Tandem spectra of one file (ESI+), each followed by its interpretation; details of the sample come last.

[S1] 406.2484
51.0317 | 5 / 69.0701 | 14 C5H9+ / 210.1277 | 14 C15H16N+ / 264.1749 | 51 C19H22N+ / 270.1231 | 38 C15H16N3O2+ / 278.1901 | 29 C20H24N+ / 279.1979 | 35 C20H25N+• / 280.2011 | 12 / 283.9821 | 7 / 347.2585 | 11 / 351.0181 | 8 / 406.2481 | 100 C25H32N3O2+ precursor
Annotation: Ion formula C25H32N3O2+; adduct and structure open. It comes off at 403 s.

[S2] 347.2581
55.0546 | 6 C4H7+ / 57.0704 | 9 C4H9+ / 69.0701 | 12 C5H9+ / 71.0857 | 5 C5H11+ / 81.0700 | 1 / 83.0856 | 7 C6H11+ / 85.1010 | 1 / 97.1011 | 2 / 123.0440 | 83 C7H7O2+ / 124.0472 | 4 / 133.0646 | 2 / 137.0598 | 10 C8H9O2+ / 147.0442 | 2 / 149.0597 | 39 C9H9O2+ / 151.0385 | 9 C8H7O3+ / 151.0753 | 1 / 161.0596 | 33 C10H9O2+ / 162.0631 | 2 / 163.0752 | 22 C10H11O2+ / 165.0546 | 11 C9H9O3+ / 175.0752 | 27 C11H11O2+ / 177.0906 | 2 / 179.0686 | 2 / 189.0911 | 5 C12H13O2+ / 203.1061 | 2 / 319.2623 | 5 C21H35O2+ loss of CO / 329.2472 | 4 C22H33O2+ loss of H2O / 347.2578 | 100 C22H35O3+ precursor
Annotation: Ion formula C22H35O3+; adduct and structure open. It comes off at 404 s.

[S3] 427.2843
81.0700 | 2 / 95.0856 | 5 C7H11+ / 105.0698 | 2 / 107.0854 | 2 / 109.1013 | 3 / 119.0858 | 4 C9H11+ / 121.1011 | 2 / 131.0856 | 2 / 133.1015 | 2 / 141.0545 | 3 / 145.1008 | 7 C11H13+ / 153.0546 | 100 C8H9O3+ / 154.0579 | 3 / 159.1170 | 3 / 167.0707 | 2 / 173.1324 | 2 / 175.1481 | 10 C13H19+ / 187.1483 | 2 / 195.1015 | 2 / 201.1638 | 6 C15H21+ / 209.1169 | 3 / 219.1742 | 3 / 257.2262 | 6 C19H29+ / 327.1953 | 12 C21H27O3+ / 328.1983 | 2 / 371.2214 | 7 C23H31O4+ loss of C4H8 / 409.2715 | 2 / 427.2827 | 4 C27H39O4+ precursor
Annotation: Ion formula C27H39O4+; adduct and structure open. It comes off at 405 s.

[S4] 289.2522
81.0703 | 9 C6H9+ / 90.9765 | 36 / 93.0696 | 7 C7H9+ / 107.0855 | 11 C8H11+ / 109.1011 | 11 C8H13+ / 123.1169 | 9 C9H15+ / 149.1324 | 31 C11H17+ / 161.2059 | 6 / 163.1479 | 100 C12H19+ / 192.9592 | 6 / 289.2519 | 33 C20H33O+ precursor
Annotation: Ion formula C20H33O+; adduct and structure open. It comes off at 423 s.
Ranked candidates for C20H32O [M+H]+: Desoxymethyltestosterone, CC12CC=CCC1CCC1C2CCC2(C)C1CCC2(C)O 4%; CC12CC3CC(C)(C1)CC(CC1(O)C4CCCCC41)(C3)C2 4%; 1-cyclohexyl-2-(3,5-dimethyl-1-adamantyl)ethanone, CC12CC3CC(C)(C1)CC(CC(=O)C1CCCCC1)(C3)C2 4%; 1-cyclopentyl-3-(3,5-dimethyl-1-adamantyl)propan-2-one, CC12CC3CC(C)(C1)CC(CC(=O)CC1CCCC1)(C3)C2 3%; not listed 85%

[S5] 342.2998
57.0340 | 4 / 57.0704 | 25 C4H9+ / 58.0744 | 3 / 67.0546 | 4 C5H7+ / 68.0744 | 3 / 69.0700 | 4 C5H9+ / 71.0857 | 17 C5H11+ / 81.0698 | 4 C6H9+ / 83.0854 | 4 C6H11+ / 85.1011 | 13 C6H13+ / 86.0601 | 100 C4H8NO+ / 87.0441 | 11 C4H7O2+ / 90.9372 | 3 / 95.0855 | 13 C7H11+ / 97.1008 | 5 C7H13+ / 104.0705 | 26 C4H10NO2+ / 283.2626 | 11
Annotation: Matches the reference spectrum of GABA-C16:0. Formula C20H39NO3, ion [M+H]+, structure CCCCCCCCCCCCCCCC(=O)NCCCC(=O)O. Alternative with the same formula: N-Stearoylglycine. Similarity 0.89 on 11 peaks. It comes off at 444 s.

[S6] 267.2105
53.9501 | 3 / 69.0705 | 3 C5H9+ / 81.0700 | 3 C6H9+ / 83.0858 | 4 C6H11+ / 89.0257 | 3 / 93.0702 | 6 C7H9+ / 109.1015 | 3 C8H13+ / 119.0859 | 4 C9H11+ / 145.1015 | 5 C11H13+ / 155.0848 | 5 C12H11+ / 157.1024 | 5 / 159.1174 | 18 C12H15+ / 169.1017 | 7 C13H13+ loss of C7H14 / 173.1333 | 7 C13H17+ loss of C7H10 / 183.1177 | 6 C14H15+ loss of C6H12 / 185.1330 | 4 C14H17+ loss of C6H10 / 187.1484 | 4 C14H19+ loss of C6H8 / 197.1328 | 37 C15H17+ loss of C5H10 / 199.1484 | 4 C15H19+ loss of C5H8 / 211.1488 | 21 C16H19+ loss of C4H8 / 225.1633 | 6 C17H21+ loss of C3H6 / 250.0221 | 3 / 258.9036 | 4 / 259.0899 | 3 / 267.2103 | 100 C20H27+ precursor
Annotation: Ion formula C20H27+; adduct and structure open. It comes off at 457 s.

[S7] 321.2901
67.9947 | 4 / 95.0604 | 65 C5H7N2+ / 98.0089 | 4 / 135.0915 | 6 C8H11N2+ / 197.9775 | 5 / 303.2787 | 100 C20H35N2+ loss of H2O / 304.2827 | 7 / 321.2895 | 50 C20H37N2O+ precursor
Annotation: Likely formula C20H36N2O ([M+H]+, ion C20H37N2O+). It comes off at 491 s.

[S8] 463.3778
57.0703 | 15 C4H9+ / 69.0702 | 21 C5H9+ / 71.0858 | 17 C5H11+ / 81.0700 | 5 C6H9+ / 83.0856 | 20 C6H11+ / 95.0854 | 4 C7H11+ / 97.1011 | 17 C7H13+ / 111.1166 | 6 C8H15+ / 137.0598 | 21 C8H9O2+ / 139.0751 | 31 C8H11O2+ / 149.0961 | 5 C10H13O+ / 151.0749 | 7 C9H11O2+ / 165.0548 | 9 C9H9O3+ / 165.0910 | 7 C10H13O2+ / 167.0702 | 7 C9H11O3+ / 177.0907 | 100 C11H13O2+ / 179.0700 | 15 C10H11O3+ / 181.0860 | 5 C10H13O3+ / 187.0907 | 4 / 193.0860 | 8 C11H13O3+ / 212.0432 | 4 / 399.3627 | 8 C28H47O+ loss of CH2O2 + H2O / 403.3570 | 9 C27H47O2+ loss of C2H4O2 / 404.3612 | 4 / 417.3709 | 7 / 427.3564 | 6 C29H47O2+ loss of 2 H2O / 445.3668 | 50 C29H49O3+ loss of H2O / 463.3737 | 5 C29H51O4+ precursor
Annotation: Ion formula C29H51O4+; adduct and structure open. It comes off at 512 s.

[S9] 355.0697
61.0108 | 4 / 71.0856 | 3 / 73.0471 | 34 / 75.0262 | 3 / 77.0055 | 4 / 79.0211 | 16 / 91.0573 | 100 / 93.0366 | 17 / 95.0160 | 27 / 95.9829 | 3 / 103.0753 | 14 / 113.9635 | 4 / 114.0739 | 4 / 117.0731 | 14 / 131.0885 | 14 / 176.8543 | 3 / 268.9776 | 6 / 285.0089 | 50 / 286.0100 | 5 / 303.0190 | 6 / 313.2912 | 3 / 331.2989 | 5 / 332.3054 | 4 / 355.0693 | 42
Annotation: No annotation. It comes off at 531 s.

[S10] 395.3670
57.0703 | 17 C4H9+ / 67.0544 | 9 C5H7+ / 69.0701 | 17 C5H9+ / 71.0857 | 16 C5H11+ / 81.0701 | 38 C6H9+ / 83.0857 | 14 C6H11+ / 85.1012 | 13 C6H13+ / 93.0700 | 12 C7H9+ / 95.0855 | 29 C7H11+ / 97.1011 | 13 C7H13+ / 105.0699 | 15 C8H9+ / 107.0855 | 16 C8H11+ / 109.1010 | 17 C8H13+ / 111.1168 | 10 C8H15+ / 119.0854 | 9 C9H11+ / 121.1011 | 9 C9H13+ / 123.1169 | 11 C9H15+ / 131.0856 | 11 C10H11+ / 133.1010 | 34 C10H13+ / 135.1166 | 9 C10H15+ / 145.1011 | 51 C11H13+ / 147.1168 | 32 C11H15+ / 159.1168 | 52 C12H15+ / 161.1323 | 10 C12H17+ / 173.1323 | 16 C13H17+ / 199.1477 | 10 C15H19+ / 213.1643 | 8 C16H21+ / 395.3670 | 100 C29H47+ precursor
Annotation: Ion formula C29H47+; adduct and structure open. It comes off at 547 s.

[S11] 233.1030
73.0286 | 12 C3H5O2+ / 124.0869 | 29 C6H10N3+ / 125.0818 | 5 C5H9N4+ / 135.0909 | 6 C8H11N2+ loss of C3H2N2O2 / 136.0861 | 6 C7H10N3+ loss of C4H3NO2 / 148.0866 | 19 C8H10N3+ loss of C3H3NO2 / 149.0709 | 18 C8H9N2O+ loss of C3H4N2O / 149.0824 | 26 C7H9N4+ loss of C4H4O2 / 149.1078 | 7 C9H13N2+ loss of C2N2O2 / 150.0661 | 59 C7H8N3O+ loss of C4H5NO / 150.0773 | 24 / 150.1025 | 7 C8H12N3+ loss of C3HNO2 / 151.0501 | 7 C7H7N2O2+ loss of C4H6N2 / 151.0616 | 9 C6H7N4O+ loss of C5H6O / 173.0823 | 19 C9H9N4+ loss of C2H4O2 / 174.0660 | 12 C9H8N3O+ loss of C2H5NO / 174.1024 | 25 C10H12N3+ loss of CHNO2 / 188.0932 | 7 / 190.0960 | 26 / 190.1117 | 34 / 191.0920 | 100 C9H11N4O+ loss of C2H2O / 191.1296 | 28 / 192.0891 | 34 C10H12N2O2+• / 192.1135 | 18 / 205.1088 | 8 C10H13N4O+ loss of CO / 215.0928 | 22 C11H11N4O+ loss of H2O / 216.1137 | 9 / 233.1028 | 76 C11H13N4O2+ precursor
Annotation: Best ion formula, uncertain: C11H13N4O2+. It comes off at 703 s.

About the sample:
Source given for the study: C57BL/6N
Mass spectrometer: Q Exactive
Latitude and longitude as deposited: 42.06 N, 87.67 W
Time: post stress
Extract: methanol-water (1:1)
Method: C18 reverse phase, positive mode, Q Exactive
Material: rodent bedding
Dataset: ONR Primary - Stool
